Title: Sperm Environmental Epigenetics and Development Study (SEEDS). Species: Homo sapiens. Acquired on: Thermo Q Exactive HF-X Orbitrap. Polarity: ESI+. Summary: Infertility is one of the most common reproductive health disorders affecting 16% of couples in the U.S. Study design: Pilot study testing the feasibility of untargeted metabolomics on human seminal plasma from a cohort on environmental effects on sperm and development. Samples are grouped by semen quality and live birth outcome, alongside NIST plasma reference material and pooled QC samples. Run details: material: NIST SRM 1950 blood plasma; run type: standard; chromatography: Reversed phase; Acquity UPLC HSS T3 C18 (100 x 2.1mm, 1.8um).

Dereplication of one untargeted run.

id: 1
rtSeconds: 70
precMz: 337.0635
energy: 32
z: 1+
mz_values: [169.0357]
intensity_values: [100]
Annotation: The ion is C10H9N8O6+. Confidence 0.96.
Annotated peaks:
- 169.0357 = C5H5N4O3+

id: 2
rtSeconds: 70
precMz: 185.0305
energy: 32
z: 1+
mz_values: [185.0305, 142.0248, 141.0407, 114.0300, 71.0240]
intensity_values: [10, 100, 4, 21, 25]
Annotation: C5H5N4O4+; most likely C5H4N4O4 as [M+H]+. No structure assigned. Likely class: Imidazopyrimidines. Confidence 0.98.
Annotated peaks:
- 71.0240 = C2H3N2O+
- 114.0300 = C3H4N3O2+
- 141.0407 = C4H5N4O2+
- 142.0248 = C4H4N3O3+
- 185.0305 = precursor
Possible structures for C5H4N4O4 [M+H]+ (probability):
- 5-Hydroxyisourate, O=C1N=C(O)C2(O)NC(O)=NC2=N1 (36%)
- 1,3,6,8-Tetraazaspiro[4.4]nonane-2,4,7,9-tetrone, O=C1NC(=O)C2(N1)NC(=O)NC2=O (22%)
- 4-hydroxy-3,9-dihydropurine-2,6,8-trione, O=C1N=C2C(=O)NC(=O)NC2(O)N1 (10%)
- O=C1NC(=O)C23NC(=O)NC2(N1)O3 (7%)
- 8,8-dihydroxy-3H-purine-2,6-dione, O=c1[nH]c(=O)c2c([nH]1)=NC(O)(O)N=2 (7%)
- not listed (18%)

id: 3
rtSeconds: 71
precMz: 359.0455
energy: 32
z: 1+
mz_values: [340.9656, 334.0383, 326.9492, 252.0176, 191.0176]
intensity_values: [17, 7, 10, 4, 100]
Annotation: The ion is C10H8N8NaO6+. This ion alone may not settle the call. Confidence 0.94.
Annotated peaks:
- 191.0176 = C5H4N4NaO3+

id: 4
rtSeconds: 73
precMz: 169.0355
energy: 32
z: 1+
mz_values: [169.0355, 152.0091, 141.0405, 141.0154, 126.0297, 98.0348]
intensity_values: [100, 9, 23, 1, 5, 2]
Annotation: Putatively Uric acid (C5H4N4O3, [M+H]+): O=c1[nH]c(=O)c2[nH]c(=O)[nH]c2[nH]1. Belongs to Organoheterocyclic compounds > Imidazopyrimidines.
Annotated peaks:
- 98.0348 = C3H4N3O+
- 126.0297 = C4H4N3O2+
- 141.0405 = C4H5N4O2+
- 169.0355 = precursor

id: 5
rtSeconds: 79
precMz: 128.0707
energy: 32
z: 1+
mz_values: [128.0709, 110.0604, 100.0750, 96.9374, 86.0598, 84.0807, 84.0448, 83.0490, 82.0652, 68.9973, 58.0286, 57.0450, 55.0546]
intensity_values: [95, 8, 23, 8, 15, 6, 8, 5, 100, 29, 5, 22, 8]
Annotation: The ion is C6H10NO2+. Confidence 1.00.
Annotated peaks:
- 55.0546 = C4H7+
- 58.0286 = C2H4NO+
- 68.9973 = C3HO2+
- 82.0652 = C5H8N+
- 83.0490 = C5H7O+
- 84.0448 = C4H6NO+
- 84.0807 = C5H10N+
- 86.0598 = C4H8NO+
- 100.0750 = C5H10NO+
- 110.0604 = C6H8NO+
- 128.0709 = precursor

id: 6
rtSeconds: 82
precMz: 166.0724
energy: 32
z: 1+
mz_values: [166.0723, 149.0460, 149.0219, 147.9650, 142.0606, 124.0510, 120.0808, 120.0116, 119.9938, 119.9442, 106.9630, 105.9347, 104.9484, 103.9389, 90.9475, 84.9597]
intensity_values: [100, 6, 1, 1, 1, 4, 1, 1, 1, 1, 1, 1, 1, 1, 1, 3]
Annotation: C6H8N5O+; most likely C6H7N5O as [M+H]+. No structure assigned. Likely class: Imidazopyrimidines. Confidence 0.98.
Annotated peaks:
- 124.0510 = C5H6N3O+
- 149.0460 = C6H5N4O+
- 166.0723 = precursor
Possible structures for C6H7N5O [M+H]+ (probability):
- 7-MeG, Cn1cnc2nc(N)nc(O)c21 (24%)
- 9-Methylguanine, Cn1cnc2c(O)nc(N)nc21 (5%)
- not listed (71%)

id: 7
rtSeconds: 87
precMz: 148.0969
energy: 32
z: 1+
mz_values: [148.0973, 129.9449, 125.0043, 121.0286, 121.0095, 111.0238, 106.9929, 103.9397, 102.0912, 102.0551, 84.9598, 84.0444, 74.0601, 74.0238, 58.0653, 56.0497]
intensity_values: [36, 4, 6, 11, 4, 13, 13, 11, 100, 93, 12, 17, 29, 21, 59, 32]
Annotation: The ion is C6H14NO3+. Likely class: Carboxylic acids and derivatives. Confidence 1.00.
Annotated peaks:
- 56.0497 = C3H6N+
- 58.0653 = C3H8N+
- 74.0238 = C2H4NO2+
- 74.0601 = C3H8NO+
- 84.0444 = C4H6NO+
- 102.0551 = C4H8NO2+
- 102.0912 = C5H12NO+
- 148.0973 = precursor

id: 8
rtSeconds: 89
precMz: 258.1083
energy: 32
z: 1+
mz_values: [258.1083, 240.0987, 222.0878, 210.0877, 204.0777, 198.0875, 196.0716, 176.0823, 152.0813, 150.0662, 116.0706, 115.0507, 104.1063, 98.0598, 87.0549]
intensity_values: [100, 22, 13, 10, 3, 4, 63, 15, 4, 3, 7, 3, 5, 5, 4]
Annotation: C10H16N3O5+; most likely C10H15N3O5 as [M+H]+. No structure assigned. Confidence 0.90.
Annotated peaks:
- 87.0549 = C3H7N2O+
- 98.0598 = C5H8NO+
- 115.0507 = C4H7N2O2+
- 116.0706 = C5H10NO2+
- 150.0662 = C7H8N3O+
- 152.0813 = C7H10N3O+
- 176.0823 = C9H10N3O+
- 196.0716 = C8H10N3O3+
- 198.0875 = C8H12N3O3+
- 204.0777 = C10H10N3O2+
- 210.0877 = C9H12N3O3+
- 222.0878 = C10H12N3O3+
- 240.0987 = C10H14N3O4+
- 258.1083 = precursor

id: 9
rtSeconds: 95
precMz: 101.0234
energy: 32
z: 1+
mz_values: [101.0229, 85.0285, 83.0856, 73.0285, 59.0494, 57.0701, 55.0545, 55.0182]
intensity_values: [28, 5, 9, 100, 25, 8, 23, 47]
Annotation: The ion is C4H5O3+. Confidence 1.00.
Annotated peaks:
- 55.0182 = C3H3O+
- 73.0285 = C3H5O2+
- 101.0229 = precursor
Possible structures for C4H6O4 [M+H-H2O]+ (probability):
- Succinic acid, O=C(O)CCC(=O)O (30%)
- Methylmalonic acid, CC(C(=O)O)C(=O)O (6%)
- not listed (64%)

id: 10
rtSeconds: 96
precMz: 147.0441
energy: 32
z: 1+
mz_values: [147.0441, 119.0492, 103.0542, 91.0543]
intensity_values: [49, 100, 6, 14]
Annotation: The ion is C9H7O2+. Possibly formed in the source. Confidence 1.00.
Annotated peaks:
- 91.0543 = C7H7+
- 103.0542 = C8H7+
- 119.0492 = C8H7O+
- 147.0441 = precursor

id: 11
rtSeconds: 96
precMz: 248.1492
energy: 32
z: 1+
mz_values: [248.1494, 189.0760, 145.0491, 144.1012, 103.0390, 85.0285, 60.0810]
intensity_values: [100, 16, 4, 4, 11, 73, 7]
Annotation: C11H21NO5, seen as [M+H]+: CAR 4:0;O.
Annotated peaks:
- 60.0810 = C3H10N+
- 85.0285 = C4H5O2+
- 103.0390 = C4H7O3+
- 144.1012 = C7H14NO2+
- 189.0760 = C8H13O5+
- 248.1494 = precursor

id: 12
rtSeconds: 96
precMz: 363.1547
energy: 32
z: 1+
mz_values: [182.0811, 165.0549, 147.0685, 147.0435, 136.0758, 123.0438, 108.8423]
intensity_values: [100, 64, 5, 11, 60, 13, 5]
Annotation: The ion is C18H23N2O6+. Likely class: Carboxylic acids and derivatives. Confidence 1.00.
Annotated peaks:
- 123.0438 = C7H7O2+
- 136.0758 = C8H10NO+
- 147.0435 = C9H7O2+
- 165.0549 = C9H9O3+
- 182.0811 = C9H12NO3+

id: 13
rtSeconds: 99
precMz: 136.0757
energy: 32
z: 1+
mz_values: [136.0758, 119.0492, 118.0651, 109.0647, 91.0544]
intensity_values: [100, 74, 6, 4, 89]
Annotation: The ion is C8H10NO+. Possibly formed in the source. Confidence 1.00.
Annotated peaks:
- 91.0544 = C7H7+
- 109.0647 = C7H9O+
- 118.0651 = C8H8N+
- 119.0492 = C8H7O+
- 136.0758 = precursor

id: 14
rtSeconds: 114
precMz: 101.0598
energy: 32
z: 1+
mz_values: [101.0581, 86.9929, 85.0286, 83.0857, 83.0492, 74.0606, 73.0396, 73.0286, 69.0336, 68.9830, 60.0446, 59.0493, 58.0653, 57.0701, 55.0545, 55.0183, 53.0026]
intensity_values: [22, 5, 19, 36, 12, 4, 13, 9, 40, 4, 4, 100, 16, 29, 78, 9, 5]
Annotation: C5H9O2+; most likely C5H8O2 as [M+H]+. No structure assigned. Confidence 0.94.
Annotated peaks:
- 53.0026 = C3HO+
- 55.0183 = C3H3O+
- 55.0545 = C4H7+
- 57.0701 = C4H9+
- 59.0493 = C3H7O+
- 69.0336 = C4H5O+
- 73.0286 = C3H5O2+
- 83.0492 = C5H7O+
- 85.0286 = C4H5O2+
Possible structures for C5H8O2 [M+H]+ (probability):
- Acetylacetone, CC(=O)CC(C)=O (53%)
- Tiglic acid, CC=C(C)C(=O)O (4%)
- 4-pentenoic acid, C=CCCC(=O)O (3%)
- 3,3-Dimethylacrylic acid, CC(C)=CC(=O)O (3%)
- not listed (37%)

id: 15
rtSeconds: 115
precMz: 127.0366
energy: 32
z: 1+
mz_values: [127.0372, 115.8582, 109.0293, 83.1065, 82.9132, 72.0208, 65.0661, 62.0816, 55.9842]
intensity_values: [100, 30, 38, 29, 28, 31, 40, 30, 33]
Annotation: Unknown.

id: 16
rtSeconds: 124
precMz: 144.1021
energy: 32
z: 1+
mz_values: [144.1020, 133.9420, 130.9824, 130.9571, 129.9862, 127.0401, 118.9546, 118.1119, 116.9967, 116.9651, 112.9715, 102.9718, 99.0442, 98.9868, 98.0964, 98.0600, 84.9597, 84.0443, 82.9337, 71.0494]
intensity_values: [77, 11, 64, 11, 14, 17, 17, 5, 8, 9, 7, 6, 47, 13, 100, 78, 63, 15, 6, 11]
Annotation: The ion is C7H14NO2+. Confidence 0.98.
Annotated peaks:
- 71.0494 = C4H7O+
- 84.0443 = C4H6NO+
- 98.0600 = C5H8NO+
- 98.0964 = C6H12N+
- 99.0442 = C5H7O2+
- 144.1020 = precursor

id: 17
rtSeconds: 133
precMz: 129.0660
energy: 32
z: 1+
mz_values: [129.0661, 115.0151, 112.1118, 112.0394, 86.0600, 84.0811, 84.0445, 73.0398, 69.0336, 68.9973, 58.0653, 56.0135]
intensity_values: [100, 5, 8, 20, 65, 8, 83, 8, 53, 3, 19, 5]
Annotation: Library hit: 5,6-dihydro thymine; C5H8N2O2; [M+H]+; CC1CNC(=O)NC1=O. Isomers are not excluded.
Annotated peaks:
- 56.0135 = C2H2NO+
- 58.0653 = C3H8N+
- 69.0336 = C4H5O+
- 73.0398 = C2H5N2O+
- 84.0445 = C4H6NO+
- 86.0600 = C4H8NO+
- 112.0394 = C5H6NO2+
- 129.0661 = precursor

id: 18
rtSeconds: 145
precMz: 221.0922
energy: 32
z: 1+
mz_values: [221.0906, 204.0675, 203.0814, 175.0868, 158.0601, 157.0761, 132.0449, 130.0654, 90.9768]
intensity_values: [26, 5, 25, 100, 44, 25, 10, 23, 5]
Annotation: C11H13N2O3+; most likely C11H12N2O3 as [M+H]+. No structure assigned. Confidence 0.95.
Annotated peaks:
- 130.0654 = C9H8N+
- 132.0449 = C8H6NO+
- 157.0761 = C10H9N2+
- 158.0601 = C10H8NO+
- 175.0868 = C10H11N2O+
- 203.0814 = C11H11N2O2+
- 221.0906 = precursor
Possible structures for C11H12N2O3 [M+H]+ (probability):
- Oxindolylalanine, NC(CC1C(=O)Nc2ccccc21)C(=O)O (45%)
- O=C(O)C1CC2c3ccccc3NOC2N1 (4%)
- 2-(3-amino-2-oxo-3,4-dihydro-1H-quinolin-4-yl)acetic acid, NC1C(=O)Nc2ccccc2C1CC(=O)O (4%)
- O=C(O)C1CC2(O)c3ccccc3NC2N1 (3%)
- not listed (44%)

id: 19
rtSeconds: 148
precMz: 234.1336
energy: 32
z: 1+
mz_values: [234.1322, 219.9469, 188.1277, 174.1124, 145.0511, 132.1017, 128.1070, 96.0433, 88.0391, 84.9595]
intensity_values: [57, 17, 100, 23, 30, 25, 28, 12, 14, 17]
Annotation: C10H20NO5+; most likely C10H19NO5 as [M+H]+. No structure assigned. Confidence 0.75.
Annotated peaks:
- 88.0391 = C3H6NO2+
- 128.1070 = C7H14NO+
- 132.1017 = C6H14NO2+
- 174.1124 = C8H16NO3+
- 188.1277 = C9H18NO3+
- 234.1322 = precursor
Possible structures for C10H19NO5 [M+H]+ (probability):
- CC(C)CC(NC(C(=O)O)C(C)O)C(=O)O (21%)
- not listed (79%)

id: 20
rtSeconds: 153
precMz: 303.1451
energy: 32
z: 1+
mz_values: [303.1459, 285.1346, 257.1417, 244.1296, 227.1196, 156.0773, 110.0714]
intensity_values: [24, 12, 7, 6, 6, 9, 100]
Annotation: C15H19N4O3+; most likely C15H18N4O3 as [M+H]+. No structure assigned. Likely class: Carboxylic acids and derivatives. Confidence 0.98.
Annotated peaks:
- 110.0714 = C5H8N3+
- 156.0773 = C6H10N3O2+
- 285.1346 = C15H17N4O2+
- 303.1459 = precursor
Possible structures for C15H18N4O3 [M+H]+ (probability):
- Histidinyl-Phenylalanine, NC(Cc1cnc[nH]1)C(=O)NC(Cc1ccccc1)C(=O)O (19%)
- Phe-his, NC(Cc1ccccc1)C(=O)NC(Cc1cnc[nH]1)C(=O)O (4%)
- not listed (77%)

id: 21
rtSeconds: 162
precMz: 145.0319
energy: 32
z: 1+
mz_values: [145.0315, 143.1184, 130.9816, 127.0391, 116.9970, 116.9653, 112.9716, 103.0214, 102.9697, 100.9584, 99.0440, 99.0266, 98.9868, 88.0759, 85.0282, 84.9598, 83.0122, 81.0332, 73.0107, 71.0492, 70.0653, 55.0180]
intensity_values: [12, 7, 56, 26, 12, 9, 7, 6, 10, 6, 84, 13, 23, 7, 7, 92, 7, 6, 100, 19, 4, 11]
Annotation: The ion is C6H9O2S+. This ion alone may not settle the call. Confidence 0.98.
Annotated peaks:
- 55.0180 = C3H3O+
- 71.0492 = C4H7O+
- 73.0107 = C3H5S+
- 81.0332 = C5H5O+
- 83.0122 = C4H3O2+
- 85.0282 = C4H5O2+
- 99.0266 = C5H7S+
- 99.0440 = C5H7O2+
- 103.0214 = C4H7OS+
- 145.0315 = precursor

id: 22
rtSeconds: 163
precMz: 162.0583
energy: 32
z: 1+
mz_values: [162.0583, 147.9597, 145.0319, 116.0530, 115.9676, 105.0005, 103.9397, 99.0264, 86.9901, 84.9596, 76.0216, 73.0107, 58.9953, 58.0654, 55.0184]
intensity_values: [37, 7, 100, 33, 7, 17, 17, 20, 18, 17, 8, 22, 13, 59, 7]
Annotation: The ion is C6H12NO2S+. Likely class: Carboxylic acids and derivatives. Confidence 1.00.
Annotated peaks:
- 55.0184 = C3H3O+
- 58.0654 = C3H8N+
- 58.9953 = C2H3S+
- 73.0107 = C3H5S+
- 76.0216 = C2H6NS+
- 86.9901 = C3H3OS+
- 99.0264 = C5H7S+
- 105.0005 = C3H5O2S+
- 116.0530 = C5H10NS+
- 145.0319 = C6H9O2S+
- 162.0583 = precursor

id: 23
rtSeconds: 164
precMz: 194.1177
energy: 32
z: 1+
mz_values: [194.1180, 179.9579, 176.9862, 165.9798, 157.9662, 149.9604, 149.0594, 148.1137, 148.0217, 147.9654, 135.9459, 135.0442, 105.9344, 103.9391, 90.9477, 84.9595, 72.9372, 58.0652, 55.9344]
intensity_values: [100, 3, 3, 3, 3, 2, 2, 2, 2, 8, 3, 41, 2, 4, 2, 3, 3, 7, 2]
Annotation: The ion is C11H16NO2+. Confidence 0.97.
Annotated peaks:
- 58.0652 = C3H8N+
- 135.0442 = C8H7O2+
- 149.0594 = C9H9O2+
- 194.1180 = precursor

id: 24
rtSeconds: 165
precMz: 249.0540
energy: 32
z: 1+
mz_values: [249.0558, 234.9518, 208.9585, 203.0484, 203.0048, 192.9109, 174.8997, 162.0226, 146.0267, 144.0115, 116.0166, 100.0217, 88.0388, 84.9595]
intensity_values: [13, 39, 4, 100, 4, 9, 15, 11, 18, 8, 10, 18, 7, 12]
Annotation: C8H13N2O5S+; most likely C8H12N2O5S as [M+H]+. No structure assigned. Confidence 0.96.
Annotated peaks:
- 88.0388 = C3H6NO2+
- 100.0217 = C4H6NS+
- 116.0166 = C4H6NOS+
- 144.0115 = C5H6NO2S+
- 146.0267 = C5H8NO2S+
- 162.0226 = C5H8NO3S+
- 203.0484 = C7H11N2O3S+
- 249.0558 = precursor
Possible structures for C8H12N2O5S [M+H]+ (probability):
- O=C(O)CNC(=O)C1CSCC(C(=O)O)N1 (in silico) (8%)
- CC1(C(=O)O)NC(C(=O)NCC(=O)O)CS1 (in silico) (7%)
- not listed (85%)

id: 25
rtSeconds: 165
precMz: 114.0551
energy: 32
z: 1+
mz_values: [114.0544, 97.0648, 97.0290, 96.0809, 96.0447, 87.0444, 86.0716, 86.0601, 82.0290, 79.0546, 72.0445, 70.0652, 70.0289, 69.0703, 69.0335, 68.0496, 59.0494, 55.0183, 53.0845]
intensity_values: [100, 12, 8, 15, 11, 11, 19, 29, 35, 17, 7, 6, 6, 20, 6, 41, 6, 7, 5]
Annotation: C5H8NO2+; most likely C5H7NO2 as [M+H]+. No structure assigned. Confidence 0.95.
Annotated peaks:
- 55.0183 = C3H3O+
- 59.0494 = C3H7O+
- 68.0496 = C4H6N+
- 69.0335 = C4H5O+
- 70.0289 = C3H4NO+
- 70.0652 = C4H8N+
- 72.0445 = C3H6NO+
- 82.0290 = C4H4NO+
- 86.0601 = C4H8NO+
- 87.0444 = C4H7O2+
- 96.0447 = C5H6NO+
- 97.0290 = C5H5O2+
- 114.0544 = precursor
Possible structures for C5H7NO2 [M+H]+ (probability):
- N-Methylsuccinimide, CN1C(=O)CCC1=O (12%)
- not listed (88%)
